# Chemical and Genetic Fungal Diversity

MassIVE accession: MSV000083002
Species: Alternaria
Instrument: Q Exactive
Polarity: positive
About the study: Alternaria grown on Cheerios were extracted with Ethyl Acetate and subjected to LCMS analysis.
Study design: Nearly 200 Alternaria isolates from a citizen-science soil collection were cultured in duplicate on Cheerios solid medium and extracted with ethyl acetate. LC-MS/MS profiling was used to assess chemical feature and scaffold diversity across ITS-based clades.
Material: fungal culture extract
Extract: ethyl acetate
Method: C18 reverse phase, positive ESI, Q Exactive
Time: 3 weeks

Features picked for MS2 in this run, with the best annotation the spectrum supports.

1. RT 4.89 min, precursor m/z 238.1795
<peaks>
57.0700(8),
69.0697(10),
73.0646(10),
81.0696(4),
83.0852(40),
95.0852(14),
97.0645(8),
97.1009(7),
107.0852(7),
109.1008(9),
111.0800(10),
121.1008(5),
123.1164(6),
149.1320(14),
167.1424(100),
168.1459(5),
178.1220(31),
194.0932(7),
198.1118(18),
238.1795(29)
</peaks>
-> Composition C14H24NO2+; not identified further.

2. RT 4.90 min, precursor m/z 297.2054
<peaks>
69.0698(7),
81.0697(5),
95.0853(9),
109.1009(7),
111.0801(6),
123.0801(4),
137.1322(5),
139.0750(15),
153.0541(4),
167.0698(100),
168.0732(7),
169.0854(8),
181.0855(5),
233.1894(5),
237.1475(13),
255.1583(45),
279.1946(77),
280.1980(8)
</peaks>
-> Composition C17H29O4+; not identified further.

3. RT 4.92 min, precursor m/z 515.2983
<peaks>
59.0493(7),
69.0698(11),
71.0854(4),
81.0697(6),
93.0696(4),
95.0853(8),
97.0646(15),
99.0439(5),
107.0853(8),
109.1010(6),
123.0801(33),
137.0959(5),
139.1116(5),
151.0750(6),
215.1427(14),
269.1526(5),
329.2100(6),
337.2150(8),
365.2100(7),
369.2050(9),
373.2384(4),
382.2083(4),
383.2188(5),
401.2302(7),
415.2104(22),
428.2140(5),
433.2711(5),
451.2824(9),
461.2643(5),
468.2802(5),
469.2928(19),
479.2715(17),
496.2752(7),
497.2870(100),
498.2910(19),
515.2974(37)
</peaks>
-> Composition C30H43O7+; not identified further.

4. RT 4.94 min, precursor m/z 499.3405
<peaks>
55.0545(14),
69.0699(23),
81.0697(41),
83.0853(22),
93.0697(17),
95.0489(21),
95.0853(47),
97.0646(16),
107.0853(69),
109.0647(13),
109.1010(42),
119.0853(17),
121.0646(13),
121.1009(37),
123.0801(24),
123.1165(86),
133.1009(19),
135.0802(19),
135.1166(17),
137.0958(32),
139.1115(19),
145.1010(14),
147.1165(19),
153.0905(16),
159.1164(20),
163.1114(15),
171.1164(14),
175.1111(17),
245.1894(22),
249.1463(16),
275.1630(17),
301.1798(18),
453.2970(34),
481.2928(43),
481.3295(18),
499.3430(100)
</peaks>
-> Composition C31H47O5+; not identified further.

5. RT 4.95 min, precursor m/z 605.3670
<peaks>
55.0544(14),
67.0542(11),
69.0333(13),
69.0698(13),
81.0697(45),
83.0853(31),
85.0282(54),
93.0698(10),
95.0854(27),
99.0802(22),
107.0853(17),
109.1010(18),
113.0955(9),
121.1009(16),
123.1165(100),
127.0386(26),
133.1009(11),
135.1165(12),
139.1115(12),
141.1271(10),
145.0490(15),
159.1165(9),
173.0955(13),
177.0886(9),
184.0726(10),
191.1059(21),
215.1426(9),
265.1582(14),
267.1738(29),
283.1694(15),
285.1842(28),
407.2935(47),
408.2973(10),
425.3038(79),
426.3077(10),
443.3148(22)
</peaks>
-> Fragment formulas: 425.3038 C28H41O3+, 85.0282 C4H5O2+. Composition C34H53O9+; not identified further.

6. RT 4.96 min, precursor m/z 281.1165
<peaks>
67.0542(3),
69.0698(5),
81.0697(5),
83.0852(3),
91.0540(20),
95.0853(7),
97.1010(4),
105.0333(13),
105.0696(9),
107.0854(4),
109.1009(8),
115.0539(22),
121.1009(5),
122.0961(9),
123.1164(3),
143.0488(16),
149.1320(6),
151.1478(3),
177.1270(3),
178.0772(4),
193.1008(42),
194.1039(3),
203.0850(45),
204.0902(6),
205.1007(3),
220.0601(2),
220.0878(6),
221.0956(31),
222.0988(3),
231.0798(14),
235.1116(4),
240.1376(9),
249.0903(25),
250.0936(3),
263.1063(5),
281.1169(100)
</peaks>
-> Peaks explained: 221.0956 C16H13O+, 203.0850 C16H11+, 193.1008 C15H13+. Composition C18H17O3+; not identified further.

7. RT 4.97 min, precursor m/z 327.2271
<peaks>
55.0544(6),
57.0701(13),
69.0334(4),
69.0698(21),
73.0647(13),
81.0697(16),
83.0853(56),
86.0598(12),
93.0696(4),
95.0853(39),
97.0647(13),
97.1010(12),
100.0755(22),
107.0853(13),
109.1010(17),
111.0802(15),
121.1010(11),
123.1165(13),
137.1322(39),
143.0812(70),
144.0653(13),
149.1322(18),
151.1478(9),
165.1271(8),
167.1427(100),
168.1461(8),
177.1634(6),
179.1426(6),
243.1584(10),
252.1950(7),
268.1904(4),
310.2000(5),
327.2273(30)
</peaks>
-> Tentative composition C17H31N2O4+.

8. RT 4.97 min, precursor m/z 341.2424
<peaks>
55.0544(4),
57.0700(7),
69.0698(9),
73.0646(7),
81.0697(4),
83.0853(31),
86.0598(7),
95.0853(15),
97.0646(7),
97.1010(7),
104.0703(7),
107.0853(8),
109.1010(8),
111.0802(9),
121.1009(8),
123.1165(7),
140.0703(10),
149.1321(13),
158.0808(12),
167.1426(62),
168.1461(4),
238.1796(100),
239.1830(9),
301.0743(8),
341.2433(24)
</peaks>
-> Composition C18H33N2O4+; not identified further.

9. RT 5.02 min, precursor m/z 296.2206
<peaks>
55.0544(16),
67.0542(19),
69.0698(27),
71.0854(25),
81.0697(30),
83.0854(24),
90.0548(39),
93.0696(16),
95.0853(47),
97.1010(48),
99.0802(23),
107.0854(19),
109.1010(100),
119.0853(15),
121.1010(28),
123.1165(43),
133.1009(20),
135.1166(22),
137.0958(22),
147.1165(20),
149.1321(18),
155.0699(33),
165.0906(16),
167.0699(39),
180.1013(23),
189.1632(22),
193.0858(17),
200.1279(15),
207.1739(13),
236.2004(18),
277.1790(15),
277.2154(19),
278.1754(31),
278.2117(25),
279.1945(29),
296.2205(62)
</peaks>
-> Composition C17H30NO3+; not identified further.

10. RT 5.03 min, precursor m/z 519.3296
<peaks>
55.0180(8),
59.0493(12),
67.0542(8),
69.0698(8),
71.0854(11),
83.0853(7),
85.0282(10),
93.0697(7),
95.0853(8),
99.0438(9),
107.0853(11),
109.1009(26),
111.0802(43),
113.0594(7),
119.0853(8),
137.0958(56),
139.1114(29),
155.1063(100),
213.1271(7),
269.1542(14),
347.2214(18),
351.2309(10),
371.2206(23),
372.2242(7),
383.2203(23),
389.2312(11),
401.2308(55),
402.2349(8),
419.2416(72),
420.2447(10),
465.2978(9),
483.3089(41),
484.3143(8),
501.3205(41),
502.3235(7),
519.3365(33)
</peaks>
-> Composition C30H47O7+; not identified further.

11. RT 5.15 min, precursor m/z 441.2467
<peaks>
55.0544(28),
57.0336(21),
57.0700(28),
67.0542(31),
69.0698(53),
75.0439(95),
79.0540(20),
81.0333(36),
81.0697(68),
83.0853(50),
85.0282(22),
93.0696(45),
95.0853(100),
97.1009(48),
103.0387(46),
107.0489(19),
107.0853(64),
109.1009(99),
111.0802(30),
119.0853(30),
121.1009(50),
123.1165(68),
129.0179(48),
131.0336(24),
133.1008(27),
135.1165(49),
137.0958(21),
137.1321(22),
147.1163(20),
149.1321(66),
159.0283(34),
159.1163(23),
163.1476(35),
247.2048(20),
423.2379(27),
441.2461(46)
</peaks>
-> Tentative composition C23H37O8+. Another ion of the same compound would help confirm this.

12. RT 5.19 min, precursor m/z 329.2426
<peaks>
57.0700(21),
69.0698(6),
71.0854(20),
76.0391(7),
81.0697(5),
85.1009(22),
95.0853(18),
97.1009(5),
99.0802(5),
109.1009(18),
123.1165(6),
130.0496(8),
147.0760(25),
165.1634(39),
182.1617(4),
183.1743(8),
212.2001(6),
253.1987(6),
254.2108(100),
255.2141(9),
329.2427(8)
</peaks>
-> Peaks explained: 254.2108 C15H28NO2+, 165.1634 C12H21+, 147.0760 C5H11N2O3+, 85.1009 C6H13+, 71.0854 C5H11+, 57.0700 C4H9+. Composition C17H33N2O4+; not identified further.

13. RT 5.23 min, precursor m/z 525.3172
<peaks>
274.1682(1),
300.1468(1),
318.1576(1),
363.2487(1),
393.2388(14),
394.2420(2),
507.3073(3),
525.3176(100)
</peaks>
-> Composition C30H46NaO6+; not identified further.

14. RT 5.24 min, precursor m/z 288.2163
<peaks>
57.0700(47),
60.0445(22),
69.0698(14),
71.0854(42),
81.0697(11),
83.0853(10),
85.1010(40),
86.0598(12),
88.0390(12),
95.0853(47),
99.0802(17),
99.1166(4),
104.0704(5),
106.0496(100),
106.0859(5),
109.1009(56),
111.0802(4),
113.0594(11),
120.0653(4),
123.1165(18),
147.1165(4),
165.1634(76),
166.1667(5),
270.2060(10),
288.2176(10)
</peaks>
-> Composition C15H30NO4+; not identified further.

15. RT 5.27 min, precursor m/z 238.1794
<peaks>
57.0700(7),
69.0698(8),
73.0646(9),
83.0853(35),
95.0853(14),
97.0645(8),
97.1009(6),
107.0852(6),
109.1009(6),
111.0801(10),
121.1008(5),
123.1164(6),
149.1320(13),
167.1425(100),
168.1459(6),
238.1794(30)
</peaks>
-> Fragment formulas: 167.1425 C11H19O+, 95.0853 C7H11+, 83.0853 C6H11+. Composition C14H24NO2+; not identified further.

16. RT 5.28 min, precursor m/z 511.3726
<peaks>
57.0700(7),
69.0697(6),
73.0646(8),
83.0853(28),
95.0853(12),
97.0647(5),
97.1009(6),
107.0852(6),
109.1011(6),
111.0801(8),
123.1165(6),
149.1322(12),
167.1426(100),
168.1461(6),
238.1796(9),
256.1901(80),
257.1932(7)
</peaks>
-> Main product ions: 256.1901 C14H26NO3+, 167.1426 C11H19O+, 83.0853 C6H11+. Composition C28H51N2O6+; not identified further.

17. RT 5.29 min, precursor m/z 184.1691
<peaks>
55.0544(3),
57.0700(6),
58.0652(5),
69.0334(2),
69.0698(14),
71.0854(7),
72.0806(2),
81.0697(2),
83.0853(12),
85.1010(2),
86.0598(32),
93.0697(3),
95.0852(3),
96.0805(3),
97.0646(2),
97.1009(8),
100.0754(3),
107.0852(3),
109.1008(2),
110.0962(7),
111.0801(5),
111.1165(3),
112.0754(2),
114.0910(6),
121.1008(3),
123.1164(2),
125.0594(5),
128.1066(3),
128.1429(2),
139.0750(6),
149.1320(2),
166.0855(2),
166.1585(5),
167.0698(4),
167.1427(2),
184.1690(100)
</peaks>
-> Likely formula C11H21NO ([M+H]+, ion C11H22NO+).

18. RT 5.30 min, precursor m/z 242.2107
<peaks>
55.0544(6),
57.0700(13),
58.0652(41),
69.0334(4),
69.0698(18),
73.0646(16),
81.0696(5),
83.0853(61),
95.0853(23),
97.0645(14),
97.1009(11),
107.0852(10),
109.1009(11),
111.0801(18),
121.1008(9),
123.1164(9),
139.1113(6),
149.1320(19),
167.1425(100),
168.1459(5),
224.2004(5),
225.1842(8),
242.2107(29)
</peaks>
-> Likely formula C14H27NO2 ([M+H]+, ion C14H28NO2+).
